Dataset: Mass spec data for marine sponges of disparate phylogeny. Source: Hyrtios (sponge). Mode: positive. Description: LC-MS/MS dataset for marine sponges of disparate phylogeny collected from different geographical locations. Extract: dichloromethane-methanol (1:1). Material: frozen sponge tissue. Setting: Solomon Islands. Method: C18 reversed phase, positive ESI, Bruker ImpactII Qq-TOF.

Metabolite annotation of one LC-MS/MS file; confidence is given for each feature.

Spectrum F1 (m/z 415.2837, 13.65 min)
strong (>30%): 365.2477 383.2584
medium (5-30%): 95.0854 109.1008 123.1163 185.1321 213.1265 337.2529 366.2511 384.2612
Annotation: The ion is C26H39O4+.
Fragment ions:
  383.2584 C25H35O3+
  365.2477 C25H33O2+
  337.2529 C24H33O+
  213.1265 C15H17O+
  185.1321 C14H17+
  123.1163 C9H15+
  109.1008 C8H13+
  95.0854 C7H11+

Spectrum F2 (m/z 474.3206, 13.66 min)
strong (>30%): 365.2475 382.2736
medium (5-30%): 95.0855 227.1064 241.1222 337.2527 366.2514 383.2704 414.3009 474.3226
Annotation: The ion is C28H44NO5+.
Fragment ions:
  474.3226 precursor
  414.3009 C26H40NO3+
  382.2736 C25H36NO2+
  365.2475 C25H33O2+
  337.2527 C24H33O+
  241.1222 C16H17O2+
  227.1064 C15H15O2+
  95.0855 C7H11+

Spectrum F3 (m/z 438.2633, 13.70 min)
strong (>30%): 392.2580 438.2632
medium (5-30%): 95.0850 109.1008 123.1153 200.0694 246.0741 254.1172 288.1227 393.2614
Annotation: The ion is C27H36NO4+. Possibly formed in the source.
Fragment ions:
  438.2632 precursor
  392.2580 C26H34NO2+
  288.1227 C16H18NO4+
  254.1172 C16H16NO2+
  246.0741 C13H12NO4+
  200.0694 C12H10NO2+
  109.1008 C8H13+
  95.0850 C7H11+
